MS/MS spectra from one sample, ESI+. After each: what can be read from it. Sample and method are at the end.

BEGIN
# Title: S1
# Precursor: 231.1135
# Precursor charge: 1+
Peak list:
130.0653 24.8 <C9H8N+ indolylmethyl (quinolinium)>
143.0730 58.1 <C10H9N+•>
144.0792 22.8
146.0598 9.2 <C9H8NO+ loss of C4H7NO>
154.0651 10.3 <C11H8N+ loss of C2H7NO2>
155.0718 4.2
156.0812 14.4 <C11H10N+ loss of C2H5NO2>
157.0890 10.3 <C11H11N+•>
158.0968 100.0 <C11H12N+ loss of C2H3NO2>
159.0990 9.7
167.0706 4.4
168.0814 39.9 <C12H10N+ loss of CH5NO2>
169.0859 9.6
188.0722 5.8
214.0874 5.3 <C13H12NO2+ loss of NH3>
END
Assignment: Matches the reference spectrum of Tetrahydroharman-3-carboxylic acid. Formula C13H14N2O2, ion [M+H]+, structure CC1NC(C(=O)O)Cc2c1[nH]c1ccccc21. Class: Alkaloids and derivatives > Harmala alkaloids. Eluted at 2.1 min.

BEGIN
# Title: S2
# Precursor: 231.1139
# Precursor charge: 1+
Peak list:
118.0657 5.8 <C8H8N+>
130.0647 12.1 <C9H8N+ indolylmethyl (quinolinium)>
143.0729 48.5 <C10H9N+•>
144.0793 11.1
146.0597 5.9 <C9H8NO+ loss of C4H7NO>
149.0619 4.2
154.0657 6.0 <C11H8N+ loss of C2H7NO2>
156.0816 14.5 <C11H10N+ loss of C2H5NO2>
157.0870 8.4
158.0966 100.0 <C11H12N+ loss of C2H3NO2>
159.1014 9.1
167.0754 4.4
168.0815 27.9 <C12H10N+ loss of CH5NO2>
169.0871 5.0
188.0761 6.1
END
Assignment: Tetrahydroharman-3-carboxylic acid, C13H14N2O2, [M+H]+, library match (level 2). SMILES CC1NC(C(=O)O)Cc2c1[nH]c1ccccc21. Belongs to Harmala alkaloids. Eluted at 2.0 min.

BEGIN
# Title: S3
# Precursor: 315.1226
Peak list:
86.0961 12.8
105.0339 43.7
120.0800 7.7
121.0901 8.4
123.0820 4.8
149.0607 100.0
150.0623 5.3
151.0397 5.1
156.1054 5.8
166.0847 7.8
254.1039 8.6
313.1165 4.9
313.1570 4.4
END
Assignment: No annotation. Eluted at 2.2 min.

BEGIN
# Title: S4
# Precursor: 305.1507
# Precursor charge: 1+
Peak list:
86.0959 5.1 <C5H12N+>
115.0517 4.2
131.0495 21.5 <C9H7O+>
132.0808 6.2 <C9H10N+>
143.1218 5.6
147.0937 8.2
160.0759 100.0 <C10H10NO+>
161.0804 8.8
247.0619 10.4
END
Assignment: Likely formula C16H20N2O4 ([M+H]+, ion C16H21N2O4+). Confidence 0.97. Eluted at 3.0 min.

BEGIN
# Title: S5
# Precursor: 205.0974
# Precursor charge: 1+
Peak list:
91.0533 7.3 <C7H7+>
115.0535 16.8 <C9H7+ loss of C2H6N2O2>
117.0565 14.6 <C8H7N+•>
118.0650 100.0 <C8H8N+ (piece *c1c[nH]c2ccccc12)>
119.0679 11.6
130.0654 16.7 <C9H8N+ indolylmethyl (quinolinium)>
132.0808 34.1 <C9H10N+ (piece *Cc1c[nH]c2ccccc12)>
134.0585 5.4
142.0650 15.5 <C10H8N+ loss of CH5NO2>
143.0730 30.9 <C10H9N+•>
144.0808 36.0 <C10H10N+ loss of CH3NO2>
146.0606 73.6 <C9H8NO+ loss of C2H5NO>
147.0638 7.3
148.0742 5.5
159.0910 13.8 <C10H11N2+ tryptophan immonium>
160.0961 6.5
170.0599 15.9 <C11H8NO+ loss of H2O + NH3>
188.0715 9.0 <C11H10NO2+ loss of NH3>
END
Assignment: C11H12N2O2, seen as [M+H]+. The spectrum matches Tryptophan, NC(Cc1c[nH]c2ccccc12)C(=O)O (MSI level 2). Eluted at 0.9 min.

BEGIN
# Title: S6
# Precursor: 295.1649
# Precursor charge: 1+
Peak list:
91.0551 13.0 <C7H7+>
119.0485 19.1 <C8H7O+>
136.0763 100.0 <C8H10NO+>
137.0771 7.2
147.0444 5.9 <C9H7O2+>
150.0790 6.6
165.1029 4.4 <C9H13N2O+>
293.1508 4.4
END
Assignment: H-Tyr-Leu-OH, CC(C)CC(NC(=O)C(N)Cc1ccc(O)cc1)C(=O)O or a close isomer (C15H22N2O4, [M+H]+). Class: Carboxylic acids and derivatives. Confidence 0.93. Eluted at 2.4 min.
Candidates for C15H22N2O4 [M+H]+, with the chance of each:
H-Tyr-Leu-OH, CC(C)CC(NC(=O)C(N)Cc1ccc(O)cc1)C(=O)O (0.39)
H-Tyr-Ile-OH, CCC(C)C(NC(=O)C(N)Cc1ccc(O)cc1)C(=O)O (0.09)
not listed (0.52)

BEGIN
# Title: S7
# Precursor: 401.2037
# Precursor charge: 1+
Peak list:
70.0655 25.0 <C4H8N+>
110.0679 4.3
127.0499 8.2 <C5H7N2O2+>
127.0868 10.7 <C6H11N2O+>
129.1005 5.7
145.0614 12.8 <C5H9N2O3+>
155.0827 9.6
173.0568 5.4 <C6H9N2O4+>
224.1036 17.8 <C10H14N3O3+>
229.1551 100.0 <C11H21N2O3+>
230.1608 12.4
252.0956 4.5
286.1814 7.3
354.2005 9.3
END
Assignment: Likely formula C17H28N4O7 ([M+H]+, ion C17H29N4O7+). Class: Polypeptides. Confidence 0.95. Eluted at 2.5 min.
Candidates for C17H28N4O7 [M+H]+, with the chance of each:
CCC(C)C(NC(=O)C1CCCN1C(=O)CNC(=O)C(N)CC(=O)O)C(=O)O (in silico) (0.09)
CC(C)CC(NC(=O)C1CCCN1C(=O)CNC(=O)C(N)CC(=O)O)C(=O)O (in silico) (0.04)
not listed (0.87)

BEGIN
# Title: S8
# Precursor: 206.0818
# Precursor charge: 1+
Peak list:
91.0538 5.4 <C7H7+>
115.0538 17.1 <C9H7+ loss of C2H5NO3>
116.0566 4.4
117.0587 11.3
118.0647 63.3 <C8H8N+ (piece *c1c[nH]c2ccccc12)>
119.0686 6.9
130.0654 100.0 <C9H8N+ indolylmethyl (quinolinium)>
131.0703 18.1
132.0809 20.7 <C9H10N+ (piece *Cc1c[nH]c2ccccc12)>
142.0642 19.0 <C10H8N+ loss of CH2O2 + H2O>
143.0733 19.5 <C10H9N+•>
144.0799 11.9 <C10H10N+ loss of CH2O3>
146.0605 15.1 <C9H8NO+ loss of C2H4O2>
147.0634 4.5
160.0764 7.4 <C10H10NO+ loss of CH2O2>
170.0600 22.3 <C11H8NO+ loss of 2 H2O>
END
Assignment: [M+H]+ of Indolelactic acid (C11H11NO3); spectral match. O=C(O)C(O)Cc1c[nH]c2ccccc12. Class: Indoles and derivatives. Eluted at 2.9 min.

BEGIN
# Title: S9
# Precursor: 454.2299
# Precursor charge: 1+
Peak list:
84.0414 11.9
86.0606 5.9 <C4H8NO+>
95.0907 5.3
101.0700 21.4
114.0531 8.9
116.0690 18.3
130.0577 5.3
130.0859 8.4 <C6H12NO2+>
136.0770 7.7
139.0370 5.5
169.0995 5.5
181.0968 11.0 <C9H13N2O2+>
195.0760 10.2 <C9H11N2O3+>
204.0986 5.7 <C7H14N3O4+>
209.0968 14.5 <C15H13O+>
213.1245 100.0 <C10H17N2O3+>
214.1251 21.0
215.1269 5.3
223.0723 8.0 <C10H11N2O4+>
242.1165 5.3
353.1388 6.8
452.2010 7.1
END
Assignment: Likely formula C20H31N5O7 ([M+H]+, ion C20H32N5O7+). Confidence 0.91. Eluted at 2.3 min.
Candidates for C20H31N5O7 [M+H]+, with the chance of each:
CC(=O)NC(C)C(=O)NC(CCC(N)=O)C(=O)N1CCCC1C(=O)N1CCCC1C(=O)O (in silico) (0.20)
not listed (0.80)

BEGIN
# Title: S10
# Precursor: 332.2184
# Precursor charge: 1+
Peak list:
81.0695 4.3 <C6H9+>
86.0959 52.1 <C5H12N+>
105.0342 16.8 <C7H5O+>
120.0810 13.0 <C8H10N+>
123.0430 5.1
128.1075 6.3 <C7H14NO+>
136.0751 6.5 <C8H10NO+>
140.0702 4.1 <C7H10NO2+>
149.0601 71.5 <C9H9O2+>
150.0607 7.3
156.0763 4.3 <C6H10N3O2+>
173.1283 100.0 <C8H17N2O2+>
174.1328 9.1
204.1025 42.9 <C12H14NO2+>
225.0895 6.4
244.1133 6.0
259.0626 6.2
271.1075 4.2
272.0934 4.1
307.1293 12.4
330.1393 6.5
330.1706 4.4
END
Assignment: Likely formula C15H29N3O5 ([M+H]+, ion C15H30N3O5+). Confidence 0.92. Eluted at 3.0 min.
Candidates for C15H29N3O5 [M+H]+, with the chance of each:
Ser-Leu-Leu, CC(C)CC(NC(=O)C(CC(C)C)NC(=O)C(N)CO)C(=O)O (0.15)
Ser-Ile-Leu, CCC(C)C(NC(=O)C(N)CO)C(=O)NC(CC(C)C)C(=O)O (0.05)
Ser-Leu-Ile, CCC(C)C(NC(=O)C(CC(C)C)NC(=O)C(N)CO)C(=O)O (0.04)
Ser-Ile-Ile, CCC(C)C(NC(=O)C(NC(=O)C(N)CO)C(C)CC)C(=O)O (0.04)
not listed (0.72)

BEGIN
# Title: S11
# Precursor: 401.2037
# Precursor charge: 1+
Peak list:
70.0653 35.0 <C4H8N+>
127.0497 7.6 <C5H7N2O2+>
127.0856 14.4 <C6H11N2O+>
145.0608 10.9 <C5H9N2O3+>
155.0811 9.1 <C7H11N2O2+>
173.0571 11.7
183.1505 7.7
224.1040 15.1 <C10H14N3O3+>
229.1550 100.0 <C11H21N2O3+>
230.1578 14.7
252.0967 8.0 <C11H14N3O4+>
286.1776 4.6
END
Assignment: Likely formula C17H28N4O7 ([M+H]+, ion C17H29N4O7+). Class: Polypeptides. Confidence 0.95. Eluted at 2.5 min.
Candidates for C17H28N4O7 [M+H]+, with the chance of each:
CCC(C)C(NC(=O)C1CCCN1C(=O)CNC(=O)C(N)CC(=O)O)C(=O)O (in silico) (0.09)
CC(C)CC(NC(=O)C1CCCN1C(=O)CNC(=O)C(N)CC(=O)O)C(=O)O (in silico) (0.04)
not listed (0.87)

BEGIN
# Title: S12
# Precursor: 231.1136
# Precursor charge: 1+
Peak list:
118.0655 5.7 <C8H8N+>
130.0645 21.7 <C9H8N+ indolylmethyl (quinolinium)>
142.0664 4.5
143.0731 37.0 <C10H9N+•>
144.0786 13.1
146.0595 9.4 <C9H8NO+ loss of C4H7NO>
154.0656 7.8 <C11H8N+ loss of C2H7NO2>
156.0813 17.1 <C11H10N+ loss of C2H5NO2>
157.0894 10.3 <C11H11N+•>
158.0965 100.0 <C11H12N+ loss of C2H3NO2>
159.0991 10.0
168.0811 21.5 <C12H10N+ loss of CH5NO2>
169.0863 6.1
END
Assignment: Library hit: Tetrahydroharman-3-carboxylic acid; C13H14N2O2; [M+H]+; c1ccc2[nH]c3c(c2c1)CC(C(=O)O)NC3C. Belongs to Alkaloids and derivatives > Harmala alkaloids. Eluted at 2.6 min.

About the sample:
Organism or sample type: Homo sapiens
MS platform: maXis
Preparation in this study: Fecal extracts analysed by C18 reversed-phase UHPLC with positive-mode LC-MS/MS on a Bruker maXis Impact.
Material: feces
Time: post supplementation
Treatment: ketone supplementation with ketogenic diet
Method: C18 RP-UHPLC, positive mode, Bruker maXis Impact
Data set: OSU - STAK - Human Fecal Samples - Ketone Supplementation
